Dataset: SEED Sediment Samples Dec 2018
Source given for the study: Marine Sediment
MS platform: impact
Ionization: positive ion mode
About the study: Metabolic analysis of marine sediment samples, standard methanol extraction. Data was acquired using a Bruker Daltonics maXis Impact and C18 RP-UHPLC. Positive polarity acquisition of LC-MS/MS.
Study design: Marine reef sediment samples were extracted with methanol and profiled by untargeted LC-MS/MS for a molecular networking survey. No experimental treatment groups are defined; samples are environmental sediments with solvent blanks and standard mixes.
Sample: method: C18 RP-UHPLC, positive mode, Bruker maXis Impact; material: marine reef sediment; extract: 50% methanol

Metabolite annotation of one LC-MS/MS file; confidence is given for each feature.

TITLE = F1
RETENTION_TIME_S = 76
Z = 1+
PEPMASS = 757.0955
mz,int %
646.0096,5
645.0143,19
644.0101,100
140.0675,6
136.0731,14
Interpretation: C25H27BrFN10O12+ fits the precursor and fragments; [M+H]+ of C25H26BrFN10O12. Structure not assigned.
Fragment ions: 644.0101 = C22H15BrN9O10+ (loss of C3H12FNO2)

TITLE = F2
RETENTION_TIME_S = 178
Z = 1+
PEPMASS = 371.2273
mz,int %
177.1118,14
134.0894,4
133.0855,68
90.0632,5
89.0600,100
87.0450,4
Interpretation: Ion formula C16H35O9+; adduct and structure open. Likely class: Organooxygen compounds. Estimated probability 0.99.
Fragment ions: 89.0600 = C4H9O2+; 133.0855 = C6H13O3+; 177.1118 = C8H17O4+ (loss of C8H18O5)

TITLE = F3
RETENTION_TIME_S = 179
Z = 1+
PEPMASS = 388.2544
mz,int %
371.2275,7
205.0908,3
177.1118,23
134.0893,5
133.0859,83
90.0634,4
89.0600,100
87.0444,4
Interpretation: Best structure, with high confidence: Octaethylene glycol, OCCOCCOCCOCCOCCOCCOCCOCCO (C16H34O9, [M+NH4]+). Likely class: Organooxygen compounds. Estimated probability 0.90.
Fragment ions: 89.0600 = C4H9O2+ (*CCOCCO); 133.0859 = C6H13O3+ (*CCOCCOCCO); 177.1118 = C8H17O4+ (*CCOCCOCCOCCO); 371.2275 = C16H35O9+ (loss of NH3)
Possible structures for C16H34O9 [M+NH4]+ (probability): 90% Octaethylene glycol, OCCOCCOCCOCCOCCOCCOCCOCCO; 10% none of these

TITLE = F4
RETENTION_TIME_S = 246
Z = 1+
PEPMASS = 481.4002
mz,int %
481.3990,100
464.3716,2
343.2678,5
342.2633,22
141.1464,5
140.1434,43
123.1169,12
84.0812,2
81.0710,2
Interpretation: Ion formula C28H53N2O4+; adduct and structure open. Likely class: Fatty Acyls. Estimated probability 1.00.
Fragment ions: 84.0812 = C5H10N+; 123.1169 = C9H15+; 140.1434 = C9H18N+; 342.2633 = C19H36NO4+ (loss of C9H17N); 464.3716 = C28H50NO4+ (loss of NH3); 481.3990 = C28H53N2O4+ (precursor)

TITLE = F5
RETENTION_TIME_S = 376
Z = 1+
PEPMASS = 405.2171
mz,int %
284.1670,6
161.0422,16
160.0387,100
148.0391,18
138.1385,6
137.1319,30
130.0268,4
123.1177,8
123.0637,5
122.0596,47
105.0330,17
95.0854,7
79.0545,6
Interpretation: Ion C25H29N2O3+, likely [M+H]+ of C25H28N2O3; structure open. Likely class: Isoindoles and derivatives. Estimated probability 0.98.
Fragment ions: 79.0545 = C6H7+; 95.0854 = C7H11+; 105.0330 = C7H5O+; 122.0596 = C7H8NO+; 123.1177 = C9H15+; 137.1319 = C10H17+; 148.0391 = C8H6NO2+; 160.0387 = C9H6NO2+

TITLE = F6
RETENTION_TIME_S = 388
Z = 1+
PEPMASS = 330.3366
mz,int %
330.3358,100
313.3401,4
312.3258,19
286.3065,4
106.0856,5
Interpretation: Ion formula C20H44NO2+; adduct and structure open. Estimated probability 0.99.
Fragment ions: 106.0856 = C4H12NO2+; 312.3258 = C20H42NO+ (loss of H2O); 330.3358 = C20H44NO2+ (precursor)
